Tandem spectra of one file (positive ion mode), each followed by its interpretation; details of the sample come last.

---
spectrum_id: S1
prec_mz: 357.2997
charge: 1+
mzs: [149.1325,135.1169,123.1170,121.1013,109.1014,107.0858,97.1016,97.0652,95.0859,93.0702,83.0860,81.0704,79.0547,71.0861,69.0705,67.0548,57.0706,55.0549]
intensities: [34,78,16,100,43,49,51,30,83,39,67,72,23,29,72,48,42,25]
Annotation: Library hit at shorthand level: MG 18:1 | C21H40O4 | [M+H]+. The chain is known only by its carbons and double bonds. (monoacylglycerol). Observed at 6.1 min.
Annotated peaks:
- 149.1325 C11H17+
- 109.1014 C8H13+
- 107.0858 C8H11+
- 97.1016 C7H13+
- 97.0652 C6H9O+
- 95.0859 C7H11+
- 93.0702 C7H9+
- 83.0860 C6H11+
- 81.0704 C6H9+
- 79.0547 C6H7+
- 71.0861 C5H11+
- 69.0705 C5H9+
- 67.0548 C5H7+
- 57.0706 C4H9+
- 55.0549 C4H7+

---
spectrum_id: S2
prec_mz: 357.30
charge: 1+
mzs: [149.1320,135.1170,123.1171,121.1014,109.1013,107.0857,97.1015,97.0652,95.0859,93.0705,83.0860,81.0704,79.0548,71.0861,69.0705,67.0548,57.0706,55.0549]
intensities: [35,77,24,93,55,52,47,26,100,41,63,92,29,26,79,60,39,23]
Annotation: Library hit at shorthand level: MG 18:1 | C21H40O4 | [M+H]+. Double-bond position and branching are not determined. Compound class: monoacylglycerol. Observed at 6.2 min.
Annotated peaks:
- 149.1320 C11H17+
- 109.1013 C8H13+
- 107.0857 C8H11+
- 97.1015 C7H13+
- 97.0652 C6H9O+
- 95.0859 C7H11+
- 93.0705 C7H9+
- 83.0860 C6H11+
- 81.0704 C6H9+
- 79.0548 C6H7+
- 71.0861 C5H11+
- 69.0705 C5H9+
- 67.0548 C5H7+
- 57.0706 C4H9+
- 55.0549 C4H7+

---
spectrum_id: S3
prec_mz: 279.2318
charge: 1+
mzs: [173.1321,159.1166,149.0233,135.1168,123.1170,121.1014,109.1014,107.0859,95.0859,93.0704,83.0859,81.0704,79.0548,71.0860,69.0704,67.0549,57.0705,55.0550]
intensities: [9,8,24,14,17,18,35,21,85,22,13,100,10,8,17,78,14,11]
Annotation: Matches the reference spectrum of FA 18:2;O: C18H32O3, ion [M+H-H2O]+. (fatty acid). Observed at 5.8 min.
Annotated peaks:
- 109.1014 C8H13+ (loss of C10H18O2)
- 107.0859 C8H11+ (loss of C10H20O2)
- 95.0859 C7H11+ (loss of C11H20O2)
- 93.0704 C7H9+ (loss of C11H22O2)
- 83.0859 C6H11+ (loss of C12H20O2)
- 81.0704 C6H9+ (loss of C12H22O2)
- 79.0548 C6H7+
- 71.0860 C5H11+
- 69.0704 C5H9+
- 67.0549 C5H7+
- 57.0705 C4H9+
- 55.0550 C4H7+

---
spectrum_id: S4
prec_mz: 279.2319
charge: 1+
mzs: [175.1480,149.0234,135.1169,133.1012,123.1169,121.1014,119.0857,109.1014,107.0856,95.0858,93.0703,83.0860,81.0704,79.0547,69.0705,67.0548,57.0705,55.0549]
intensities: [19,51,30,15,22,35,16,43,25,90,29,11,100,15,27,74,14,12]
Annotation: FA 18:2;O, C18H32O3, [M+H-H2O]+ (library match). Only the carbons, unsaturation and extra oxygens of the chain are known. Belongs to fatty acid. Observed at 5.5 min.
Annotated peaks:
- 119.0857 C9H11+ (loss of C9H20O2)
- 109.1014 C8H13+ (loss of C10H18O2)
- 107.0856 C8H11+ (loss of C10H20O2)
- 95.0858 C7H11+ (loss of C11H20O2)
- 93.0703 C7H9+ (loss of C11H22O2)
- 83.0860 C6H11+ (loss of C12H20O2)
- 81.0704 C6H9+ (loss of C12H22O2)
- 79.0547 C6H7+
- 69.0705 C5H9+
- 67.0548 C5H7+
- 57.0705 C4H9+
- 55.0549 C4H7+

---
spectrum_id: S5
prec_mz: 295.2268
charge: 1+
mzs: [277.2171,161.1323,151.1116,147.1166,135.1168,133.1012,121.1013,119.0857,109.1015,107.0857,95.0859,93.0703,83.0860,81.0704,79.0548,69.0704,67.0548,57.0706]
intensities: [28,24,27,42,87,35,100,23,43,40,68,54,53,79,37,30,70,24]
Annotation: [M+H]+ of C18H30O3. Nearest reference: FA 18:3;O; the fit is partial. The places of the oxygens and of any double bond are not determined. Class: fatty acid. Observed at 5.6 min.
Annotated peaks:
- 277.2171 C18H29O2+ (loss of H2O)
- 161.1323 C12H17+ (loss of C6H14O3)
- 151.1116 C10H15O+ (loss of C8H16O2)
- 119.0857 C9H11+ (loss of C9H20O3)
- 109.1015 C8H13+ (loss of C10H18O3)
- 107.0857 C8H11+ (loss of C10H20O3)
- 95.0859 C7H11+
- 93.0703 C7H9+
- 83.0860 C6H11+
- 81.0704 C6H9+
- 79.0548 C6H7+
- 69.0704 C5H9+
- 67.0548 C5H7+
- 57.0706 C4H9+

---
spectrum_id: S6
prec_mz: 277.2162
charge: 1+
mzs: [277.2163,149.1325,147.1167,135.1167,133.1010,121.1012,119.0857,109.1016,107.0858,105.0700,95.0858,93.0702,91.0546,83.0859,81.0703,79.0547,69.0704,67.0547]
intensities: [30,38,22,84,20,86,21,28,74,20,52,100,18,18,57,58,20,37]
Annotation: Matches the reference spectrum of FA 18:3;O: C18H30O3, ion [M+H-H2O]+. The places of the oxygens and of any double bond are not determined. Compound class: fatty acid. Observed at 5.7 min.
Annotated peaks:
- 277.2163 C18H29O2+ (precursor)
- 149.1325 C11H17+ (loss of C7H12O2)
- 119.0857 C9H11+ (loss of C9H18O2)
- 109.1016 C8H13+ (loss of C10H16O2)
- 107.0858 C8H11+ (loss of C10H18O2)
- 105.0700 C8H9+ (loss of C10H20O2)
- 95.0858 C7H11+ (loss of C11H18O2)
- 93.0702 C7H9+ (loss of C11H20O2)
- 91.0546 C7H7+ (loss of C11H22O2)
- 83.0859 C6H11+ (loss of C12H18O2)
- 81.0703 C6H9+ (loss of C12H20O2)
- 79.0547 C6H7+ (loss of C12H22O2)
- 69.0704 C5H9+
- 67.0547 C5H7+

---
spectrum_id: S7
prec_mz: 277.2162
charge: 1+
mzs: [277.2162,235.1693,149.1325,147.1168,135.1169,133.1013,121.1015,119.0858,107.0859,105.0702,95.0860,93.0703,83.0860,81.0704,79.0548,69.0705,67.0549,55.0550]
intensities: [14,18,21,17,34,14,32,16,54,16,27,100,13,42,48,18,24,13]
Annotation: Lipid FA 18:3;O (C18H30O3, [M+H-H2O]+), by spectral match. Only the carbons, unsaturation and extra oxygens of the chain are known. (fatty acid). Observed at 5.9 min.
Annotated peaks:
- 277.2162 C18H29O2+ (precursor)
- 235.1693 C15H23O2+ (loss of C3H6)
- 149.1325 C11H17+ (loss of C7H12O2)
- 119.0858 C9H11+ (loss of C9H18O2)
- 107.0859 C8H11+ (loss of C10H18O2)
- 105.0702 C8H9+ (loss of C10H20O2)
- 95.0860 C7H11+ (loss of C11H18O2)
- 93.0703 C7H9+ (loss of C11H20O2)
- 83.0860 C6H11+ (loss of C12H18O2)
- 81.0704 C6H9+ (loss of C12H20O2)
- 79.0548 C6H7+ (loss of C12H22O2)
- 69.0705 C5H9+
- 67.0549 C5H7+
- 55.0550 C4H7+

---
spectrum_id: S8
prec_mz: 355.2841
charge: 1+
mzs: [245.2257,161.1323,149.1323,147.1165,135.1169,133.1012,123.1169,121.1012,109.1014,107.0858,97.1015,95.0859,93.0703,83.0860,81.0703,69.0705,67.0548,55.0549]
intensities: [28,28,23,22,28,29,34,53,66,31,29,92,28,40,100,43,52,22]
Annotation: C21H38O4, [M+H]+: MG 18:2 or an isomer (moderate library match). Belongs to monoacylglycerol. Observed at 5.6 min.
Annotated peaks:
- 161.1323 C12H17+ (loss of C9H22O4)
- 149.1323 C11H17+
- 109.1014 C8H13+
- 107.0858 C8H11+
- 97.1015 C7H13+
- 95.0859 C7H11+
- 93.0703 C7H9+
- 83.0860 C6H11+
- 81.0703 C6H9+

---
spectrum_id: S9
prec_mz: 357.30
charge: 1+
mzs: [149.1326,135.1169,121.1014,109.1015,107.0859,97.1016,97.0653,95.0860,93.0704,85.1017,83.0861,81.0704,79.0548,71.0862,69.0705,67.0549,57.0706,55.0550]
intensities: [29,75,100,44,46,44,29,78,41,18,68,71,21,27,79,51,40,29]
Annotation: Lipid MG 18:1 (C21H40O4, [M+H]+), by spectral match. The chain is known only by its carbons and double bonds. Belongs to monoacylglycerol. Observed at 6.1 min.
Annotated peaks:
- 149.1326 C11H17+
- 109.1015 C8H13+
- 107.0859 C8H11+
- 97.1016 C7H13+
- 97.0653 C6H9O+
- 95.0860 C7H11+
- 93.0704 C7H9+
- 85.1017 C6H13+
- 83.0861 C6H11+
- 81.0704 C6H9+
- 79.0548 C6H7+
- 71.0862 C5H11+
- 69.0705 C5H9+
- 67.0549 C5H7+
- 57.0706 C4H9+
- 55.0550 C4H7+

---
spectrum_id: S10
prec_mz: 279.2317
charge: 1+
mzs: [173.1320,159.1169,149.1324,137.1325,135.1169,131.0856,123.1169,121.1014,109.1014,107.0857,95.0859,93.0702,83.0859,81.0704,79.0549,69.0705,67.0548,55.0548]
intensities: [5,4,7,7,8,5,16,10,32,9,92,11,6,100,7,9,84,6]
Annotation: C18H32O3, seen as [M+H-H2O]+: FA 18:2;O. (fatty acid). Observed at 5.7 min.
Annotated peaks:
- 149.1324 C11H17+ (loss of C7H14O2)
- 137.1325 C10H17+ (loss of C8H14O2)
- 131.0856 C10H11+ (loss of C8H20O2)
- 109.1014 C8H13+ (loss of C10H18O2)
- 107.0857 C8H11+ (loss of C10H20O2)
- 95.0859 C7H11+ (loss of C11H20O2)
- 93.0702 C7H9+ (loss of C11H22O2)
- 83.0859 C6H11+ (loss of C12H20O2)
- 81.0704 C6H9+ (loss of C12H22O2)
- 79.0549 C6H7+
- 69.0705 C5H9+
- 67.0548 C5H7+
- 55.0548 C4H7+

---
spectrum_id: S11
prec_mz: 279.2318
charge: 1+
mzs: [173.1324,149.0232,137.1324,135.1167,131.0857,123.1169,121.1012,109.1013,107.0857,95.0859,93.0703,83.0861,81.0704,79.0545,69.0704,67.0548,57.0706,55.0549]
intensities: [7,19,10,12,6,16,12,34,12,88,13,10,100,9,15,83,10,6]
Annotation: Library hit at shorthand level: FA 18:2;O | C18H32O3 | [M+H-H2O]+. Only the carbons, unsaturation and extra oxygens of the chain are known. Compound class: fatty acid. Observed at 5.6 min.
Annotated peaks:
- 137.1324 C10H17+ (loss of C8H14O2)
- 131.0857 C10H11+ (loss of C8H20O2)
- 109.1013 C8H13+ (loss of C10H18O2)
- 107.0857 C8H11+ (loss of C10H20O2)
- 95.0859 C7H11+ (loss of C11H20O2)
- 93.0703 C7H9+ (loss of C11H22O2)
- 83.0861 C6H11+ (loss of C12H20O2)
- 81.0704 C6H9+ (loss of C12H22O2)
- 79.0545 C6H7+
- 69.0704 C5H9+
- 67.0548 C5H7+
- 57.0706 C4H9+
- 55.0549 C4H7+

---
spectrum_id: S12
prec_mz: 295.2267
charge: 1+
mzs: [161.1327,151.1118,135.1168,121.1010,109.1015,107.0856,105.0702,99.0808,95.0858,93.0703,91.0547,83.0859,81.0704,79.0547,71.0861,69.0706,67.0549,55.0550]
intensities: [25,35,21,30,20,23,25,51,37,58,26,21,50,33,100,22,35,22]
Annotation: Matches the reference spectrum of FA 18:3;O: C18H30O3, ion [M+H]+. Compound class: fatty acid. Observed at 5.9 min.
Annotated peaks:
- 161.1327 C12H17+ (loss of C6H14O3)
- 151.1118 C10H15O+ (loss of C8H16O2)
- 109.1015 C8H13+ (loss of C10H18O3)
- 107.0856 C8H11+ (loss of C10H20O3)
- 105.0702 C8H9+ (loss of C10H22O3)
- 99.0808 C6H11O+ (loss of C12H20O2)
- 95.0858 C7H11+
- 93.0703 C7H9+
- 91.0547 C7H7+
- 83.0859 C6H11+
- 81.0704 C6H9+
- 79.0547 C6H7+
- 71.0861 C5H11+
- 69.0706 C5H9+
- 67.0549 C5H7+
- 55.0550 C4H7+

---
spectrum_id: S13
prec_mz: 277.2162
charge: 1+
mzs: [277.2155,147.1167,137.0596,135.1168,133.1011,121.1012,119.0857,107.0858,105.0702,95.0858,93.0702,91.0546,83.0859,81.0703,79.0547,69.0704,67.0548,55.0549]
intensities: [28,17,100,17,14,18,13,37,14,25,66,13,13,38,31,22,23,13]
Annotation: Best formula C18H28O2 as [M+H]+; not identified further. Observed at 6.0 min.
Annotated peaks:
- 277.2155 C18H29O2+ (precursor)
- 137.0596 C8H9O2+ (loss of C10H20)
- 119.0857 C9H11+ (loss of C9H18O2)
- 107.0858 C8H11+ (loss of C10H18O2)
- 105.0702 C8H9+ (loss of C10H20O2)
- 95.0858 C7H11+ (loss of C11H18O2)
- 93.0702 C7H9+ (loss of C11H20O2)
- 91.0546 C7H7+ (loss of C11H22O2)
- 83.0859 C6H11+ (loss of C12H18O2)
- 81.0703 C6H9+ (loss of C12H20O2)
- 79.0547 C6H7+ (loss of C12H22O2)
- 69.0704 C5H9+
- 67.0548 C5H7+
- 55.0549 C4H7+

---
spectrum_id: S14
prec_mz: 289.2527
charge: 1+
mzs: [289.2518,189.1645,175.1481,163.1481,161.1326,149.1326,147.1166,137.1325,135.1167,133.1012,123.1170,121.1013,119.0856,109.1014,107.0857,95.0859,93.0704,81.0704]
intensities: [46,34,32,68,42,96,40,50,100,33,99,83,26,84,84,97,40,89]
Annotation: Lipid FA 20:3 (C20H34O2, [M+H-H2O]+), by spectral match. The chain is known only by its carbons and double bonds. Belongs to fatty acid. Observed at 6.2 min.
Annotated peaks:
- 289.2518 C20H33O+ (precursor)
- 189.1645 C14H21+ (loss of C6H12O)
- 175.1481 C13H19+ (loss of C7H14O)
- 163.1481 C12H19+ (loss of C8H14O)
- 161.1326 C12H17+ (loss of C8H16O)
- 149.1326 C11H17+ (loss of C9H16O)
- 137.1325 C10H17+ (loss of C10H16O)
- 119.0856 C9H11+ (loss of C11H22O)
- 109.1014 C8H13+ (loss of C12H20O)
- 107.0857 C8H11+ (loss of C12H22O)
- 95.0859 C7H11+ (loss of C13H22O)
- 93.0704 C7H9+ (loss of C13H24O)
- 81.0704 C6H9+

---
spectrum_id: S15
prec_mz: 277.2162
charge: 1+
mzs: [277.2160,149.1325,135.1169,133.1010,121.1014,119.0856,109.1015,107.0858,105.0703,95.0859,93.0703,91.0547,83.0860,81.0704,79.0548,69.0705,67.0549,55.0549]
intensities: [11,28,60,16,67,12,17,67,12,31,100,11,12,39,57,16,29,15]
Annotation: Lipid FA 18:3;O (C18H30O3, [M+H-H2O]+), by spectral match. Only the carbons, unsaturation and extra oxygens of the chain are known. Compound class: fatty acid. Observed at 6.2 min.
Annotated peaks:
- 277.2160 C18H29O2+ (precursor)
- 149.1325 C11H17+ (loss of C7H12O2)
- 119.0856 C9H11+ (loss of C9H18O2)
- 109.1015 C8H13+ (loss of C10H16O2)
- 107.0858 C8H11+ (loss of C10H18O2)
- 105.0703 C8H9+ (loss of C10H20O2)
- 95.0859 C7H11+ (loss of C11H18O2)
- 93.0703 C7H9+ (loss of C11H20O2)
- 91.0547 C7H7+ (loss of C11H22O2)
- 83.0860 C6H11+ (loss of C12H18O2)
- 81.0704 C6H9+ (loss of C12H20O2)
- 79.0548 C6H7+ (loss of C12H22O2)
- 69.0705 C5H9+
- 67.0549 C5H7+
- 55.0549 C4H7+

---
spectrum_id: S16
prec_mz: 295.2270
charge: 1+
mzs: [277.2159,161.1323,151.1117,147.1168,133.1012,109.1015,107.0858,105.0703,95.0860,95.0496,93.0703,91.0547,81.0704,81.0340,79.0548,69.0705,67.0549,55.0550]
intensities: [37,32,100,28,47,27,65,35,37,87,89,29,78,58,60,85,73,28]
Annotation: C18H30O3, seen as [M+H]+: FA 18:3;O. Belongs to fatty acid. Observed at 6.0 min.
Annotated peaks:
- 277.2159 C18H29O2+ (loss of H2O)
- 161.1323 C12H17+ (loss of C6H14O3)
- 151.1117 C10H15O+ (loss of C8H16O2)
- 109.1015 C8H13+ (loss of C10H18O3)
- 107.0858 C8H11+ (loss of C10H20O3)
- 105.0703 C8H9+ (loss of C10H22O3)
- 95.0860 C7H11+
- 95.0496 C6H7O+
- 93.0703 C7H9+
- 91.0547 C7H7+
- 81.0704 C6H9+
- 81.0340 C5H5O+
- 79.0548 C6H7+
- 69.0705 C5H9+
- 67.0549 C5H7+
- 55.0550 C4H7+

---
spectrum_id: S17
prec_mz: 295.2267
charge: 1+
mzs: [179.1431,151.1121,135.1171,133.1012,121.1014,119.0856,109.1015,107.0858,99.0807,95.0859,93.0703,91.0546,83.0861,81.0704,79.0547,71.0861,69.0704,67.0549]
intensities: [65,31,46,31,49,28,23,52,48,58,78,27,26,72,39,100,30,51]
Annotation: [M+H]+ of FA 18:3;O, C18H30O3; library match, given at the level the spectrum supports. Only the carbons, unsaturation and extra oxygens of the chain are known. Class: fatty acid. Observed at 5.8 min.
Annotated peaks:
- 179.1431 C12H19O+ (loss of C6H12O2)
- 151.1121 C10H15O+ (loss of C8H16O2)
- 119.0856 C9H11+ (loss of C9H20O3)
- 109.1015 C8H13+ (loss of C10H18O3)
- 107.0858 C8H11+ (loss of C10H20O3)
- 99.0807 C6H11O+ (loss of C12H20O2)
- 95.0859 C7H11+
- 93.0703 C7H9+
- 91.0546 C7H7+
- 83.0861 C6H11+
- 81.0704 C6H9+
- 79.0547 C6H7+
- 71.0861 C5H11+
- 69.0704 C5H9+
- 67.0549 C5H7+

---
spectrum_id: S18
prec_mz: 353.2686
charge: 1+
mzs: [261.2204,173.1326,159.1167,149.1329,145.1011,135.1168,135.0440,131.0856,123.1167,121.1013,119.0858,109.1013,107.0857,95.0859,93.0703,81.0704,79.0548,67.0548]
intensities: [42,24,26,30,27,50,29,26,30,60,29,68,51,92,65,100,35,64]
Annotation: Lipid MG 18:3 (C21H36O4, [M+H]+), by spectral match. Belongs to monoacylglycerol. Observed at 5.5 min.
Annotated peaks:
- 173.1326 C13H17+ (loss of C8H20O4)
- 159.1167 C12H15+ (loss of C9H22O4)
- 149.1329 C11H17+
- 145.1011 C11H13+
- 131.0856 C10H11+
- 119.0858 C9H11+
- 109.1013 C8H13+
- 107.0857 C8H11+
- 95.0859 C7H11+
- 93.0703 C7H9+
- 81.0704 C6H9+
- 79.0548 C6H7+
- 67.0548 C5H7+

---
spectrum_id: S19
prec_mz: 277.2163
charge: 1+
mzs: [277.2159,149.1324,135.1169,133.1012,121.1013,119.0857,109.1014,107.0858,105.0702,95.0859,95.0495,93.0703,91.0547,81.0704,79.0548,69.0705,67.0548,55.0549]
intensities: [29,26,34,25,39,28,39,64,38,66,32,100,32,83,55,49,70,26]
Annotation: C18H28O2, seen as [M+H]+: FA 18:4. Belongs to fatty acid. Possibly an in-source product of S16. Observed at 6.0 min.
Annotated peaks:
- 277.2159 C18H29O2+ (precursor)
- 149.1324 C11H17+ (loss of C7H12O2)
- 119.0857 C9H11+ (loss of C9H18O2)
- 109.1014 C8H13+ (loss of C10H16O2)
- 107.0858 C8H11+ (loss of C10H18O2)
- 105.0702 C8H9+ (loss of C10H20O2)
- 95.0859 C7H11+ (loss of C11H18O2)
- 95.0495 C6H7O+ (loss of C12H22O)
- 93.0703 C7H9+ (loss of C11H20O2)
- 91.0547 C7H7+ (loss of C11H22O2)
- 81.0704 C6H9+ (loss of C12H20O2)
- 79.0548 C6H7+ (loss of C12H22O2)
- 69.0705 C5H9+
- 67.0548 C5H7+
- 55.0549 C4H7+

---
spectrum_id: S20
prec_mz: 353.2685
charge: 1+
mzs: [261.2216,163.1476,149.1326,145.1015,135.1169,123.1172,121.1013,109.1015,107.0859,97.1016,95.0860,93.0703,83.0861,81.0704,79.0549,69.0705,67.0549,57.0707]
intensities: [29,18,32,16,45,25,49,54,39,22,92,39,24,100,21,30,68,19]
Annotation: [M+H]+ of MG 18:3, C21H36O4; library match, given at the level the spectrum supports. The chain is known only by its carbons and double bonds. Compound class: monoacylglycerol. Observed at 5.6 min.
Annotated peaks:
- 261.2216 C18H29O+ (loss of C3H8O3)
- 163.1476 C12H19+ (loss of C9H18O4)
- 149.1326 C11H17+
- 145.1015 C11H13+
- 109.1015 C8H13+
- 107.0859 C8H11+
- 97.1016 C7H13+
- 95.0860 C7H11+
- 93.0703 C7H9+
- 83.0861 C6H11+
- 81.0704 C6H9+
- 79.0549 C6H7+
- 69.0705 C5H9+
- 67.0549 C5H7+
- 57.0707 C4H9+

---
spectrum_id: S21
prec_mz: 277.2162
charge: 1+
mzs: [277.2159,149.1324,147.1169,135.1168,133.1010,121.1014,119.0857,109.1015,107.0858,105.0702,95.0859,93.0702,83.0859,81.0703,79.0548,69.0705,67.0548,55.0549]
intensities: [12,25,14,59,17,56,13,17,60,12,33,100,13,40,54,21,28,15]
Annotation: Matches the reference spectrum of FA 18:3;O: C18H30O3, ion [M+H-H2O]+. Only the carbons, unsaturation and extra oxygens of the chain are known. Belongs to fatty acid. Observed at 6.3 min.
Annotated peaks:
- 277.2159 C18H29O2+ (precursor)
- 149.1324 C11H17+ (loss of C7H12O2)
- 119.0857 C9H11+ (loss of C9H18O2)
- 109.1015 C8H13+ (loss of C10H16O2)
- 107.0858 C8H11+ (loss of C10H18O2)
- 105.0702 C8H9+ (loss of C10H20O2)
- 95.0859 C7H11+ (loss of C11H18O2)
- 93.0702 C7H9+ (loss of C11H20O2)
- 83.0859 C6H11+ (loss of C12H18O2)
- 81.0703 C6H9+ (loss of C12H20O2)
- 79.0548 C6H7+ (loss of C12H22O2)
- 69.0705 C5H9+
- 67.0548 C5H7+
- 55.0549 C4H7+

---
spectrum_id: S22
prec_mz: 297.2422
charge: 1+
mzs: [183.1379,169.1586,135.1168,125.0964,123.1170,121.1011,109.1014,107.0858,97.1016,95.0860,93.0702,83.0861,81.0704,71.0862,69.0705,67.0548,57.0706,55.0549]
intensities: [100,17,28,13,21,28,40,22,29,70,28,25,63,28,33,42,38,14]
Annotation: Formula C18H32O3 ([M+H]+), rings plus double bonds: 3. No structure assigned. Observed at 6.3 min.
Annotated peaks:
- 183.1379 C11H19O2+ (loss of C7H14O)
- 169.1586 C11H21O+ (loss of C7H12O2)
- 125.0964 C8H13O+ (loss of C10H20O2)
- 109.1014 C8H13+ (loss of C10H20O3)
- 107.0858 C8H11+ (loss of C10H22O3)
- 97.1016 C7H13+
- 95.0860 C7H11+
- 93.0702 C7H9+
- 83.0861 C6H11+
- 81.0704 C6H9+
- 71.0862 C5H11+
- 69.0705 C5H9+
- 67.0548 C5H7+
- 57.0706 C4H9+
- 55.0549 C4H7+

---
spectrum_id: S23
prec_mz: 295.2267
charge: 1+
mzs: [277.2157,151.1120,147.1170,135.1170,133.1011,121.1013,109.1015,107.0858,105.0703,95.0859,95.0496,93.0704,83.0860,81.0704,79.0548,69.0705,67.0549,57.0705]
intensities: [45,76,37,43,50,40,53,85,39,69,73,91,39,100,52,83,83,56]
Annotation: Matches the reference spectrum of FA 18:3;O: C18H30O3, ion [M+H]+. (fatty acid). Observed at 6.1 min.
Annotated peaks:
- 277.2157 C18H29O2+ (loss of H2O)
- 151.1120 C10H15O+ (loss of C8H16O2)
- 109.1015 C8H13+ (loss of C10H18O3)
- 107.0858 C8H11+ (loss of C10H20O3)
- 105.0703 C8H9+ (loss of C10H22O3)
- 95.0859 C7H11+
- 95.0496 C6H7O+
- 93.0704 C7H9+
- 83.0860 C6H11+
- 81.0704 C6H9+
- 79.0548 C6H7+
- 69.0705 C5H9+
- 67.0549 C5H7+
- 57.0705 C4H9+

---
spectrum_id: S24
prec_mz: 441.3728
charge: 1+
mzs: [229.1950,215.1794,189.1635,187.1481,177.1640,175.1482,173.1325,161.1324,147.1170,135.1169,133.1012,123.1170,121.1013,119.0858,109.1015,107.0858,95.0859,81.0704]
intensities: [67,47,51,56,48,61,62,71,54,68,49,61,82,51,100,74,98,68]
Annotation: Tentative: 22-Hydoxy-2-hopen-1-one (C30H48O2, [M+H]+), CC(C)(O)C1CCC2(C)C1CCC1(C)C2CCC2C3(C)C(=O)C=CC(C)(C)C3CCC21C, or a close isomer. Could also be Soyaspongenol C (CC1(C)C=CC2(C)CCC3(C)C(=CCC4C5(C)CCC(O)C(C)(CO)C5CCC43C)C2C1). Observed at 6.2 min.
Annotated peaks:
- 215.1794 C16H23+
- 189.1635 C14H21+
- 187.1481 C14H19+
- 177.1640 C13H21+
- 175.1482 C13H19+
- 173.1325 C13H17+
- 161.1324 C12H17+
- 119.0858 C9H11+
- 109.1015 C8H13+
- 107.0858 C8H11+
- 95.0859 C7H11+
- 81.0704 C6H9+

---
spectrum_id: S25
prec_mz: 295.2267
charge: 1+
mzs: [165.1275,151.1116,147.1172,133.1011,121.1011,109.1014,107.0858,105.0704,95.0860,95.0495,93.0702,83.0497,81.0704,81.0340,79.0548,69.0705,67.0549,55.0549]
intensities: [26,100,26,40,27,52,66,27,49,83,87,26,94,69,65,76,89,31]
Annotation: FA 18:3;O, C18H30O3, [M+H]+ (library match). Class: fatty acid. Observed at 5.9 min.
Annotated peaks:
- 165.1275 C11H17O+ (loss of C7H14O2)
- 151.1116 C10H15O+ (loss of C8H16O2)
- 109.1014 C8H13+ (loss of C10H18O3)
- 107.0858 C8H11+ (loss of C10H20O3)
- 105.0704 C8H9+ (loss of C10H22O3)
- 95.0860 C7H11+
- 95.0495 C6H7O+
- 93.0702 C7H9+
- 83.0497 C5H7O+
- 81.0704 C6H9+
- 81.0340 C5H5O+
- 79.0548 C6H7+
- 69.0705 C5H9+
- 67.0549 C5H7+
- 55.0549 C4H7+

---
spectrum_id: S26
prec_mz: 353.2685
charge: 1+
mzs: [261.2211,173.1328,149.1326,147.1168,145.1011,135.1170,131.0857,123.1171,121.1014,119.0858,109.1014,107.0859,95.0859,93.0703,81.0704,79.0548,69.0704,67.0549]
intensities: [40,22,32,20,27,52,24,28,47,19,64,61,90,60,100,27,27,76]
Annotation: C21H36O4, seen as [M+H]+: MG 18:3. The chain is known only by its carbons and double bonds. Compound class: monoacylglycerol. Observed at 5.8 min.
Annotated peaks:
- 261.2211 C18H29O+ (loss of C3H8O3)
- 173.1328 C13H17+ (loss of C8H20O4)
- 149.1326 C11H17+
- 145.1011 C11H13+
- 131.0857 C10H11+
- 119.0858 C9H11+
- 109.1014 C8H13+
- 107.0859 C8H11+
- 95.0859 C7H11+
- 93.0703 C7H9+
- 81.0704 C6H9+
- 79.0548 C6H7+
- 69.0704 C5H9+
- 67.0549 C5H7+

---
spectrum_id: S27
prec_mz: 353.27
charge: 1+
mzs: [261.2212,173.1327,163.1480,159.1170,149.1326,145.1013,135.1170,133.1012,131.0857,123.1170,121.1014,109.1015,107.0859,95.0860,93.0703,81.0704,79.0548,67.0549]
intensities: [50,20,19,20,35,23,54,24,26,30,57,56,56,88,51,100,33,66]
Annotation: C21H36O4, seen as [M+H]+: MG 18:3. (monoacylglycerol). Observed at 6.2 min.
Annotated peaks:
- 261.2212 C18H29O+ (loss of C3H8O3)
- 173.1327 C13H17+ (loss of C8H20O4)
- 163.1480 C12H19+ (loss of C9H18O4)
- 159.1170 C12H15+ (loss of C9H22O4)
- 149.1326 C11H17+
- 145.1013 C11H13+
- 131.0857 C10H11+
- 109.1015 C8H13+
- 107.0859 C8H11+
- 95.0860 C7H11+
- 93.0703 C7H9+
- 81.0704 C6H9+
- 79.0548 C6H7+
- 67.0549 C5H7+

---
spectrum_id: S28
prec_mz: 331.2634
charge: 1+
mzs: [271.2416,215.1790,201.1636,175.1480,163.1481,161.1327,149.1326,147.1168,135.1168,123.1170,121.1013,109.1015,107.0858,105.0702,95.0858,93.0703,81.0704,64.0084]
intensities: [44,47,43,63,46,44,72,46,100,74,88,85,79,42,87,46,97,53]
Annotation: Tentative: FA 20:5 ethyl ester (C22H34O2, [M+H]+). The spectrum does not separate it from FA 22:5. Compound class: fatty acid ester. Observed at 6.3 min.
Annotated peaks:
- 201.1636 C15H21+ (loss of C7H14O2)
- 175.1480 C13H19+ (loss of C9H16O2)
- 163.1481 C12H19+ (loss of C10H16O2)
- 161.1327 C12H17+ (loss of C10H18O2)
- 149.1326 C11H17+ (loss of C11H18O2)
- 109.1015 C8H13+
- 107.0858 C8H11+
- 105.0702 C8H9+
- 95.0858 C7H11+
- 93.0703 C7H9+
- 81.0704 C6H9+

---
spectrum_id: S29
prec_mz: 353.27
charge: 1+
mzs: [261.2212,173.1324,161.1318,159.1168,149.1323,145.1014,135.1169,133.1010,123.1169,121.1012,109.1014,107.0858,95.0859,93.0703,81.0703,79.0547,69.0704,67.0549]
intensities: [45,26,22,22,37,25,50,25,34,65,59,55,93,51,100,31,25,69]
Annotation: C21H36O4, seen as [M+H]+: MG 18:3. The chain is known only by its carbons and double bonds. Compound class: monoacylglycerol. Observed at 6.0 min.
Annotated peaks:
- 261.2212 C18H29O+ (loss of C3H8O3)
- 173.1324 C13H17+ (loss of C8H20O4)
- 161.1318 C12H17+ (loss of C9H20O4)
- 159.1168 C12H15+ (loss of C9H22O4)
- 149.1323 C11H17+
- 145.1014 C11H13+
- 109.1014 C8H13+
- 107.0858 C8H11+
- 95.0859 C7H11+
- 93.0703 C7H9+
- 81.0703 C6H9+
- 79.0547 C6H7+
- 69.0704 C5H9+
- 67.0549 C5H7+

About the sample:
Source: Euphorbiaceae
Instrument: Q-Exactive Plus
Preparation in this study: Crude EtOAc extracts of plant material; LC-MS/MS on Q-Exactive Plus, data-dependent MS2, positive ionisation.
Setting: New Caledonia
Material: plant crude extract
Method: Q-Exactive Plus, ddMS2, positive mode
Extract: ethyl acetate
Dataset: New Caledonian Euphorbiaceae part2
